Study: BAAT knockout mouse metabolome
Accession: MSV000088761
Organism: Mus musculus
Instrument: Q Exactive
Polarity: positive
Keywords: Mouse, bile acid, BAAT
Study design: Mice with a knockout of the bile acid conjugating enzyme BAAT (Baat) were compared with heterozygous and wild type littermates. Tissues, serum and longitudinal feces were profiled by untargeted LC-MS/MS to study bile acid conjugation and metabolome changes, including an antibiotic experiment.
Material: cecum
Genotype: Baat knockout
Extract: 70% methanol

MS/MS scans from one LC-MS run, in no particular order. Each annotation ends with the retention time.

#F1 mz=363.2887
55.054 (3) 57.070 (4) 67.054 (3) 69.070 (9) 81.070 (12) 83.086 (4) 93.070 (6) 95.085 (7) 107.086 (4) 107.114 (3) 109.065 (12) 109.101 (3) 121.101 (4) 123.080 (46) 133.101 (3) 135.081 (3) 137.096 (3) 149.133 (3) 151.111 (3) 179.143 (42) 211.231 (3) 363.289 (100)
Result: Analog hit: FA 20:3 | [M+H]+ | delta +56.0262 | +C3H4O. So [M+H]+ of C23H38O3. Treat the relationship as a lead only. Retention 8.68 min.
Peak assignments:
- m/z 363.289 C23H39O3+ (precursor)
- m/z 179.143 C12H19O+
- m/z 151.111 C10H15O+
- m/z 149.133 C11H17+
- m/z 137.096 C9H13O+
- m/z 135.081 C9H11O+
- m/z 133.101 C10H13+
- m/z 123.080 C8H11O+
- m/z 121.101 C9H13+
- m/z 109.101 C8H13+
- m/z 107.086 C8H11+
- m/z 95.085 C7H11+
- m/z 93.070 C7H9+
- m/z 83.086 C6H11+
- m/z 81.070 C6H9+
- m/z 69.070 C5H9+
- m/z 67.054 C5H7+
- m/z 57.070 C4H9+
- m/z 55.054 C4H7+

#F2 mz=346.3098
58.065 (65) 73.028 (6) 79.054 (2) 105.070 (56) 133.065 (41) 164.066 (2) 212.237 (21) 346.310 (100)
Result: C23H40NO+; most likely C23H40NO as [M]+. No structure assigned. Retention 6.56 min.
Ranked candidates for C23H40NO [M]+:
- CCCCCCCCCCCC[N+](C)(C)Cc1ccc(C(C)=O)cc1 (in silico): 20%
- dodecyl-dimethyl-[(2R)-1-oxo-1-phenylpropan-2-yl]azanium, CCCCCCCCCCCC[N+](C)(C)C(C)C(=O)c1ccccc1: 3%
- not listed: 77%
Peak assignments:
- m/z 346.310 C23H40NO+ (precursor)
- m/z 212.237 C14H30N+
- m/z 133.065 C9H9O+
- m/z 105.070 C8H9+
- m/z 58.065 C3H8N+

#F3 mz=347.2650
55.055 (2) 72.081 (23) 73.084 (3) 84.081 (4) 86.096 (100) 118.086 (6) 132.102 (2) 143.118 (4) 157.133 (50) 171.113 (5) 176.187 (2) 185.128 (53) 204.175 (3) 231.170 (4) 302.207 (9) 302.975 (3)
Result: The ion is C16H35N4O4+. Retention 3.74 min.
Peak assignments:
- m/z 302.207 C14H28N3O4+ (C2H7N lost)
- m/z 231.170 C11H23N2O3+
- m/z 185.128 C9H17N2O2+
- m/z 171.113 C8H15N2O2+
- m/z 157.133 C8H17N2O+
- m/z 143.118 C7H15N2O+
- m/z 118.086 C5H12NO2+
- m/z 86.096 C5H12N+
- m/z 84.081 C5H10N+
- m/z 72.081 C4H10N+

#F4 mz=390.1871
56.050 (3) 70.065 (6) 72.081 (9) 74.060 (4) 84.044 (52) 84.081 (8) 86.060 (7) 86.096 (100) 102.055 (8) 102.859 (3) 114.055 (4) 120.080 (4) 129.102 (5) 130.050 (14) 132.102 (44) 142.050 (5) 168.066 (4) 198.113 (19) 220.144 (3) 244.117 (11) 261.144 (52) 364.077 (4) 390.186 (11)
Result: C16H28N3O8+; most likely C16H27N3O8 as [M+H]+. No structure assigned. Retention 3.48 min.
Ranked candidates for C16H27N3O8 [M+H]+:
- CC(C)CC(NC(=O)CCC(NC(=O)CCC(N)C(=O)O)C(=O)O)C(=O)O (in silico): 19%
- not listed: 81%
Peak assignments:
- m/z 390.186 C16H28N3O8+ (precursor)
- m/z 261.144 C11H21N2O5+
- m/z 244.117 C11H18NO5+
- m/z 198.113 C10H16NO3+
- m/z 168.066 C8H10NO3+
- m/z 142.050 C6H8NO3+
- m/z 132.102 C6H14NO2+
- m/z 130.050 C5H8NO3+
- m/z 129.102 C6H13N2O+
- m/z 120.080 C8H10N+
- m/z 114.055 C5H8NO2+
- m/z 102.055 C4H8NO2+
- m/z 86.096 C5H12N+
- m/z 86.060 C4H8NO+
- m/z 84.081 C5H10N+
- m/z 84.044 C4H6NO+
- m/z 72.081 C4H10N+
- m/z 70.065 C4H8N+

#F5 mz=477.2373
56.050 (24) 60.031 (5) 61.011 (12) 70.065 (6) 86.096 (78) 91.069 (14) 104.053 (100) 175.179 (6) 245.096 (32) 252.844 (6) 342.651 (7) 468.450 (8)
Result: C20H37N4O7S+; most likely C20H36N4O7S as [M+H]+. No structure assigned. Retention 4.52 min.
Peak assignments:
- m/z 104.053 C4H10NS+
- m/z 86.096 C5H12N+
- m/z 70.065 C4H8N+
- m/z 61.011 C2H5S+
- m/z 56.050 C3H6N+

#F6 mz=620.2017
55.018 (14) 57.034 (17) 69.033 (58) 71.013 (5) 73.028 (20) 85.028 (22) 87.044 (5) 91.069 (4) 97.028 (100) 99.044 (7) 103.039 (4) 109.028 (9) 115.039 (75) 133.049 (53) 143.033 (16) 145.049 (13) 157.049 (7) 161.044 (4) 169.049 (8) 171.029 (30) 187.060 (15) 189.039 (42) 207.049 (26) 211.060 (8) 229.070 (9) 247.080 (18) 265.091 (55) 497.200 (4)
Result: Best ion formula, uncertain: C22H38NO19+. Class: Organooxygen compounds. Retention 1.08 min.
Peak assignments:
- m/z 265.091 C10H17O8+
- m/z 247.080 C10H15O7+
- m/z 229.070 C10H13O6+
- m/z 211.060 C10H11O5+
- m/z 207.049 C7H11O7+
- m/z 189.039 C7H9O6+
- m/z 187.060 C8H11O5+
- m/z 171.029 C7H7O5+
- m/z 169.049 C8H9O4+
- m/z 161.044 C6H9O5+
- m/z 157.049 C7H9O4+
- m/z 145.049 C6H9O4+
- m/z 143.033 C6H7O4+
- m/z 133.049 C5H9O4+
- m/z 115.039 C5H7O3+
- m/z 109.028 C6H5O2+
- m/z 99.044 C5H7O2+
- m/z 97.028 C5H5O2+
- m/z 87.044 C4H7O2+
- m/z 85.028 C4H5O2+
- m/z 73.028 C3H5O2+
- m/z 71.013 C3H3O2+
- m/z 69.033 C4H5O+
- m/z 57.034 C3H5O+
- m/z 55.018 C3H3O+

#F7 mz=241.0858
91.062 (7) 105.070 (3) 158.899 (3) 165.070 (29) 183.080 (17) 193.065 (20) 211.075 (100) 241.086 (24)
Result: The ion is C15H13O3+. Retention 4.47 min.
Ranked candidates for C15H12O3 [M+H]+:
- 4-[(E)-2-(1,3-benzodioxol-5-yl)ethenyl]phenol, Oc1ccc(C=Cc2ccc3c(c2)OCO3)cc1: 11%
- not listed: 89%
Peak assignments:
- m/z 241.086 C15H13O3+ (precursor)
- m/z 211.075 C14H11O2+ (CH2O lost)
- m/z 193.065 C14H9O+ (CH4O2 lost)
- m/z 183.080 C13H11O+ (C2H2O2 lost)
- m/z 165.070 C13H9+ (C2H4O3 lost)

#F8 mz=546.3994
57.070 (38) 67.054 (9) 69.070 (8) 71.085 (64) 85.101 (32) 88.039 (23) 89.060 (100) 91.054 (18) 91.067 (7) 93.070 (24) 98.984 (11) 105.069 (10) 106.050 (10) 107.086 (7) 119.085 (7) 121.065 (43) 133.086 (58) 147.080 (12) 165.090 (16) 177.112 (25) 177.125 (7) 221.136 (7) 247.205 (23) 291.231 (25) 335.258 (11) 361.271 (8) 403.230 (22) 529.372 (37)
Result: The ion is C29H56NO8+. Retention 8.02 min.
Peak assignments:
- m/z 529.372 C29H53O8+ (NH3 lost)
- m/z 291.231 C19H31O2+
- m/z 247.205 C17H27O+
- m/z 165.090 C10H13O2+
- m/z 147.080 C10H11O+
- m/z 121.065 C8H9O+
- m/z 119.085 C9H11+
- m/z 107.086 C8H11+
- m/z 105.069 C8H9+
- m/z 93.070 C7H9+
- m/z 91.054 C7H7+
- m/z 85.101 C6H13+
- m/z 71.085 C5H11+
- m/z 69.070 C5H9+
- m/z 67.054 C5H7+
- m/z 57.070 C4H9+

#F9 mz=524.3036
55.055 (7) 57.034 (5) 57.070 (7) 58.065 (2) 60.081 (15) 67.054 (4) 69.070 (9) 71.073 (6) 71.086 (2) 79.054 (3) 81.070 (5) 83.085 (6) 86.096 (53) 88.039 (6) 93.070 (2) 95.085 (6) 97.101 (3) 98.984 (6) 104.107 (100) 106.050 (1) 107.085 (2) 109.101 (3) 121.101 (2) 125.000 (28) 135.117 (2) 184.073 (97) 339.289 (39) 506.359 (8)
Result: Formula only (level 4): C26H39F2N5O4, [M+H]+. Retention 8.29 min.
Peak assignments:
- m/z 339.289 C21H39O3+
- m/z 184.073 C4H11FN3O4+
- m/z 104.107 C5H14NO+
- m/z 95.085 C7H11+
- m/z 88.039 C3H6NO2+
- m/z 86.096 C5H12N+
- m/z 83.085 C6H11+
- m/z 81.070 C6H9+
- m/z 69.070 C5H9+
- m/z 60.081 C3H10N+
- m/z 57.070 C4H9+
- m/z 57.034 C3H5O+
- m/z 55.055 C4H7+

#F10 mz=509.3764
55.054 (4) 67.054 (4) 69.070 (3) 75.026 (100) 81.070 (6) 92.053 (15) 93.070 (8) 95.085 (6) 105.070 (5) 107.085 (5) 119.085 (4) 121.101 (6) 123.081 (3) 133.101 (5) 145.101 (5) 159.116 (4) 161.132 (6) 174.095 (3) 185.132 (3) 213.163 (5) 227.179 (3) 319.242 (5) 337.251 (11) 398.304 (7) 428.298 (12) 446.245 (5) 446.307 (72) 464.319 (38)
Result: Level 4: C29H53N2O3S+. Retention 7.07 min.
Peak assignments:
- m/z 464.319 C27H46NO3S+ (C2H7N lost)
- m/z 446.307 C27H44NO2S+ (C2H9NO lost)
- m/z 428.298 C27H42NOS+ (C2H11NO2 lost)
- m/z 398.304 C26H40NO2+
- m/z 337.251 C16H37N2O3S+
- m/z 319.242 C16H35N2O2S+
- m/z 213.163 C16H21+
- m/z 161.132 C12H17+
- m/z 159.116 C12H15+
- m/z 145.101 C11H13+
- m/z 133.101 C10H13+
- m/z 121.101 C9H13+
- m/z 107.085 C8H11+
- m/z 105.070 C8H9+
- m/z 95.085 C7H11+
- m/z 93.070 C7H9+
- m/z 92.053 C3H10NS+
- m/z 81.070 C6H9+
- m/z 75.026 C3H7S+

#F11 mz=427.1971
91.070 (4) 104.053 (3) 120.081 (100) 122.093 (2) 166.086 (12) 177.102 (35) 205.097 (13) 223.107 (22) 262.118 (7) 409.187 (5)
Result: C22H27N4O5+; most likely C22H26N4O5 as [M+H]+. No structure assigned. Class: Carboxylic acids and derivatives. Retention 4.36 min.
Ranked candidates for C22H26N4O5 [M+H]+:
- PheGlyGlyPhe, NC(Cc1ccccc1)C(=O)NCC(=O)NCC(=O)NC(Cc1ccccc1)C(=O)O: 12%
- NCC(=O)NC(Cc1ccccc1)C(=O)NCC(=O)NC(Cc1ccccc1)C(=O)O (in silico): 9%
- NC(Cc1ccccc1)C(=O)NCC(=O)NC(Cc1ccccc1)C(=O)NCC(=O)O: 3%
- NCC(=O)NC(Cc1ccccc1)C(=O)OC(=O)C(Cc1ccccc1)NC(=O)CN (in silico): 3%
- not listed: 73%
Peak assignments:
- m/z 409.187 C22H25N4O4+ (H2O lost)
- m/z 262.118 C13H16N3O3+
- m/z 223.107 C11H15N2O3+
- m/z 205.097 C11H13N2O2+
- m/z 177.102 C10H13N2O+
- m/z 166.086 C9H12NO2+
- m/z 120.081 C8H10N+

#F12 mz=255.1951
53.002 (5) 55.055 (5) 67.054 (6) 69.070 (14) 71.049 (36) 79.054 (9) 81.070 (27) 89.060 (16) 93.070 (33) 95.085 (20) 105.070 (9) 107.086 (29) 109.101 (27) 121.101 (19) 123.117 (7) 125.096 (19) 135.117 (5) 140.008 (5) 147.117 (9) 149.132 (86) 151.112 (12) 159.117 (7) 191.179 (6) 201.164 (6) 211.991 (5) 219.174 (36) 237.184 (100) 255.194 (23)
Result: The ion is C15H27O3+. Retention 5.49 min.
Peak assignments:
- m/z 255.194 C15H27O3+ (precursor)
- m/z 237.184 C15H25O2+ (H2O lost)
- m/z 219.174 C15H23O+ (2 H2O lost)
- m/z 201.164 C15H21+ (3 H2O lost)
- m/z 191.179 C14H23+ (CH2O2 + H2O lost)
- m/z 159.117 C12H15+ (C3H12O3 lost)
- m/z 151.112 C10H15O+
- m/z 149.132 C11H17+
- m/z 135.117 C10H15+
- m/z 125.096 C8H13O+
- m/z 123.117 C9H15+
- m/z 121.101 C9H13+
- m/z 109.101 C8H13+
- m/z 107.086 C8H11+
- m/z 105.070 C8H9+
- m/z 95.085 C7H11+
- m/z 93.070 C7H9+
- m/z 81.070 C6H9+
- m/z 79.054 C6H7+
- m/z 71.049 C4H7O+
- m/z 69.070 C5H9+
- m/z 67.054 C5H7+
- m/z 55.055 C4H7+
- m/z 53.002 C3HO+

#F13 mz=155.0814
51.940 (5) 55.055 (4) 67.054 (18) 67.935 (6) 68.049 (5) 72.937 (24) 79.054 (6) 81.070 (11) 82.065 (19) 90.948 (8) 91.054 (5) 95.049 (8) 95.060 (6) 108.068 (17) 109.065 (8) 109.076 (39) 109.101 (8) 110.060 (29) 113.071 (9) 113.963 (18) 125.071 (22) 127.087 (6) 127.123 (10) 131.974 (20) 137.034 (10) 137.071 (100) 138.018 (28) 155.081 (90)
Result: The ion is C7H11N2O2+. Retention 1.19 min.
Peak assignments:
- m/z 155.081 C7H11N2O2+ (precursor)
- m/z 137.071 C7H9N2O+ (H2O lost)
- m/z 127.087 C6H11N2O+ (CO lost)
- m/z 125.071 C6H9N2O+ (CH2O lost)
- m/z 113.071 C5H9N2O+ (C2H2O lost)
- m/z 110.060 C6H8NO+ (CH3NO lost)
- m/z 109.076 C6H9N2+ (CH2O2 lost)
- m/z 108.068 C6H8N2+•
- m/z 95.060 C5H7N2+ (C2H4O2 lost)
- m/z 95.049 C6H7O+ (CH4N2O lost)
- m/z 82.065 C5H8N+ (C2H3NO2 lost)
- m/z 81.070 C6H9+ (CH2N2O2 lost)
- m/z 79.054 C6H7+ (CH4N2O2 lost)
- m/z 68.049 C4H6N+ (C3H5NO2 lost)
- m/z 67.054 C5H7+ (C2H4N2O2 lost)
- m/z 55.055 C4H7+

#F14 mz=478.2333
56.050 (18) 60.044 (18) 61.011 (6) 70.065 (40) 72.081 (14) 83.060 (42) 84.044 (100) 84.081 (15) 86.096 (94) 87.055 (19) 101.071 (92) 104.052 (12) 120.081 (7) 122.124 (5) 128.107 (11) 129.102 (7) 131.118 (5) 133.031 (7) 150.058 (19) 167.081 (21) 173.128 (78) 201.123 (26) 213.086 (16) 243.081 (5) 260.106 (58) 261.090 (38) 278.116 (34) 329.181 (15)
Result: C19H36N5O7S+; most likely C19H35N5O7S as [M+H]+. No structure assigned. Retention 3.74 min.
Ranked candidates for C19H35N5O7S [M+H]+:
- CSCCC(NC(=O)C(CCC(N)=O)NC(=O)C(CC(C)C)NC(=O)C(N)CO)C(=O)O (in silico): 8%
- CCC(C)C(NC(=O)C(N)CO)C(=O)NC(CCC(N)=O)C(=O)NC(CCSC)C(=O)O (in silico): 6%
- not listed: 86%
Peak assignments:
- m/z 329.181 C14H25N4O5+
- m/z 278.116 C10H20N3O4S+
- m/z 213.086 C9H13N2O4+
- m/z 201.123 C9H17N2O3+
- m/z 173.128 C8H17N2O2+
- m/z 167.081 C8H11N2O2+
- m/z 150.058 C5H12NO2S+
- m/z 133.031 C5H9O2S+
- m/z 131.118 C6H15N2O+
- m/z 129.102 C6H13N2O+
- m/z 128.107 C7H14NO+
- m/z 120.081 C8H10N+
- m/z 104.052 C4H10NS+
- m/z 101.071 C4H9N2O+
- m/z 87.055 C3H7N2O+
- m/z 86.096 C5H12N+
- m/z 84.081 C5H10N+
- m/z 84.044 C4H6NO+
- m/z 83.060 C4H7N2+
- m/z 72.081 C4H10N+
- m/z 70.065 C4H8N+
- m/z 61.011 C2H5S+
- m/z 60.044 C2H6NO+
- m/z 56.050 C3H6N+

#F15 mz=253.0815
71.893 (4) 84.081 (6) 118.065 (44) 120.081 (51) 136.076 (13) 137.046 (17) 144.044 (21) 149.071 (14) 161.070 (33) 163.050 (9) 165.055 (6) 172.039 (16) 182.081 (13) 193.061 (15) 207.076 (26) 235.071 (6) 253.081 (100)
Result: C11H13N2O5+; most likely C11H12N2O5 as [M+H]+. No structure assigned. Retention 1.09 min.
Ranked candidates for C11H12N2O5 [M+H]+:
- NC(=O)C(=O)NC(Cc1ccc(O)cc1)C(=O)O (in silico): 11%
- not listed: 89%
Peak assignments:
- m/z 253.081 C11H13N2O5+ (precursor)
- m/z 235.071 C11H11N2O4+ (H2O lost)
- m/z 207.076 C10H11N2O3+ (CH2O2 lost)
- m/z 193.061 C9H9N2O3+ (C2H4O2 lost)
- m/z 182.081 C9H12NO3+ (C2HNO2 lost)
- m/z 172.039 C10H6NO2+ (CH7NO3 lost)
- m/z 165.055 C9H9O3+ (C2H4N2O2 lost)
- m/z 163.050 C8H7N2O2+ (C3H6O3 lost)
- m/z 161.070 C9H9N2O+ (C2H4O4 lost)
- m/z 149.071 C8H9N2O+
- m/z 144.044 C9H6NO+
- m/z 136.076 C8H10NO+
- m/z 120.081 C8H10N+
- m/z 118.065 C8H8N+
- m/z 84.081 C5H10N+

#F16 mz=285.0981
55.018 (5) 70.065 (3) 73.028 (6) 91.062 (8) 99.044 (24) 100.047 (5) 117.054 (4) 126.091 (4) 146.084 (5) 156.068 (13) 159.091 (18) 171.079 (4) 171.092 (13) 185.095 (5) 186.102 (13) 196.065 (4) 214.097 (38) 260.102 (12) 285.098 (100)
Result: Best ion formula, uncertain: C14H13N4O3+. Another ion of the same compound would help confirm this. Retention 3.57 min.
Peak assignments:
- m/z 285.098 C14H13N4O3+ (precursor)
- m/z 214.097 C12H12N3O+ (C2HNO2 lost)
- m/z 186.102 C11H12N3+ (C3HNO3 lost)
- m/z 185.095 C11H11N3+•
- m/z 171.092 C11H11N2+
- m/z 159.091 C10H11N2+
- m/z 156.068 C10H8N2+•
- m/z 146.084 C9H10N2+•
- m/z 99.044 C5H7O2+
- m/z 73.028 C3H5O2+
- m/z 70.065 C4H8N+
- m/z 55.018 C3H3O+

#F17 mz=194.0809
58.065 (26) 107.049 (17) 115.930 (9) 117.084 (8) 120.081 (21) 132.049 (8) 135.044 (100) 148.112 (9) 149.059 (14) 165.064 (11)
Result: The ion is C10H12NO3+. Retention 2.17 min.
Ranked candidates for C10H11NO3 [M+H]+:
- Phenylacetylglycine, O=C(O)CNC(=O)Cc1ccccc1: 21%
- not listed: 79%
Peak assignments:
- m/z 149.059 C9H9O2+ (CH3NO lost)
- m/z 135.044 C8H7O2+ (C2H5NO lost)
- m/z 120.081 C8H10N+ (C2H2O3 lost)
- m/z 107.049 C7H7O+ (C3H5NO2 lost)
- m/z 58.065 C3H8N+

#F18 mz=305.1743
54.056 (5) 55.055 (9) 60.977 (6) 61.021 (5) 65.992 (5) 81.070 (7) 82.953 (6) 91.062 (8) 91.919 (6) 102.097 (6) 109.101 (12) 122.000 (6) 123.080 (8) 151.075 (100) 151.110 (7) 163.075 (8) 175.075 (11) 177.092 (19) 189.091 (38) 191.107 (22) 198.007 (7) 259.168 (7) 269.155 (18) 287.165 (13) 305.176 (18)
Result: The ion is C18H25O4+. Retention 6.34 min.
Peak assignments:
- m/z 305.176 C18H25O4+ (precursor)
- m/z 287.165 C18H23O3+ (H2O lost)
- m/z 259.168 C17H23O2+ (CH2O2 lost)
- m/z 191.107 C12H15O2+
- m/z 189.091 C12H13O2+
- m/z 177.092 C11H13O2+
- m/z 175.075 C11H11O2+
- m/z 163.075 C10H11O2+
- m/z 151.075 C9H11O2+
- m/z 123.080 C8H11O+
- m/z 109.101 C8H13+
- m/z 81.070 C6H9+
- m/z 55.055 C4H7+

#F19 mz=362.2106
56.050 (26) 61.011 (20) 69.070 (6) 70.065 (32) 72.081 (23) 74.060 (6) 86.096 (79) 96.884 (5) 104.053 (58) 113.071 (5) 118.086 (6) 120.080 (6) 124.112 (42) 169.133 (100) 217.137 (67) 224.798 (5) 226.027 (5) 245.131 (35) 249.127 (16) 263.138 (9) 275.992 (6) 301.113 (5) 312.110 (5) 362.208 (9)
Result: C16H32N3O4S+; most likely C16H31N3O4S as [M+H]+. No structure assigned. Class: Carboxylic acids and derivatives. Retention 4.04 min.
Ranked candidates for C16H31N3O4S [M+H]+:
- Leu-Met-Val, CSCCC(NC(=O)C(N)CC(C)C)C(=O)NC(C(=O)O)C(C)C: 11%
- not listed: 89%
Peak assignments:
- m/z 362.208 C16H32N3O4S+ (precursor)
- m/z 249.127 C10H21N2O3S+
- m/z 245.131 C11H21N2O2S+
- m/z 217.137 C10H21N2OS+
- m/z 169.133 C9H17N2O+
- m/z 124.112 C8H14N+
- m/z 120.080 C8H10N+
- m/z 118.086 C5H12NO2+
- m/z 113.071 C5H9N2O+
- m/z 104.053 C4H10NS+
- m/z 86.096 C5H12N+
- m/z 74.060 C3H8NO+
- m/z 72.081 C4H10N+
- m/z 70.065 C4H8N+
- m/z 69.070 C5H9+
- m/z 61.011 C2H5S+
- m/z 56.050 C3H6N+

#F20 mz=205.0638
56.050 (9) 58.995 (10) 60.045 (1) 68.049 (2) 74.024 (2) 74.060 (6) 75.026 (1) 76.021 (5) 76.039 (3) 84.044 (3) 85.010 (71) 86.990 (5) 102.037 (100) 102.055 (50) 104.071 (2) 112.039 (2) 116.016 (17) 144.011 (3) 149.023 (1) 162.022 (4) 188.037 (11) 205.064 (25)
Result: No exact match. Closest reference: Cys-gly, NC(CS)C(=O)NCC(=O)O ([M+H]+ 179.0485), shifted by +26.0157 (+C2H2). Ion C7H13N2O3S+, neutral C7H12N2O3S. Treat the relationship as a lead only. Retention 1.06 min.
Peak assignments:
- m/z 205.064 C7H13N2O3S+ (precursor)
- m/z 188.037 C7H10NO3S+ (NH3 lost)
- m/z 162.022 C5H8NO3S+ (C2H5N lost)
- m/z 144.011 C5H6NO2S+ (C2H7NO lost)
- m/z 116.016 C4H6NOS+ (C3H7NO2 lost)
- m/z 112.039 C5H6NO2+ (C2H7NOS lost)
- m/z 102.055 C4H8NO2+
- m/z 102.037 C4H8NS+
- m/z 86.990 C3H3OS+
- m/z 85.010 C4H5S+
- m/z 76.039 C2H6NO2+
- m/z 76.021 C2H6NS+
- m/z 58.995 C2H3S+

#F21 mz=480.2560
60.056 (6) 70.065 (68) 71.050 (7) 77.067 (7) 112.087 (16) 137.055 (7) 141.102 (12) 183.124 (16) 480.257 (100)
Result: The ion is C21H34N7O6+. Class: Polypeptides. Retention 2.85 min.
Peak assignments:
- m/z 480.257 C21H34N7O6+ (precursor)
- m/z 183.124 C8H15N4O+
- m/z 141.102 C7H13N2O+
- m/z 137.055 C3H9N2O4+
- m/z 112.087 C5H10N3+
- m/z 71.050 C4H7O+
- m/z 70.065 C4H8N+

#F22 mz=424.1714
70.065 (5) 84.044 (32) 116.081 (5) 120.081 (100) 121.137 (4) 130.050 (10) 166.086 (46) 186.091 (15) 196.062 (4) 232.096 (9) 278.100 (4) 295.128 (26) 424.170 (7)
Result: C19H26N3O8+; most likely C19H25N3O8 as [M+H]+. No structure assigned. Retention 3.62 min.
Ranked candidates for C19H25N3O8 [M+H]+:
- NC(CCC(=O)NC(CCC(=O)NC(Cc1ccccc1)C(=O)O)C(=O)O)C(=O)O (in silico): 17%
- NC(CCC(=O)NC(CCC(=O)O)C(=O)NC(Cc1ccccc1)C(=O)O)C(=O)O (in silico): 3%
- not listed: 80%
Peak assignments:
- m/z 424.170 C19H26N3O8+ (precursor)
- m/z 295.128 C14H19N2O5+
- m/z 232.096 C13H14NO3+
- m/z 186.091 C12H12NO+
- m/z 166.086 C9H12NO2+
- m/z 130.050 C5H8NO3+
- m/z 120.081 C8H10N+
- m/z 116.081 C4H10N3O+
- m/z 84.044 C4H6NO+
- m/z 70.065 C4H8N+
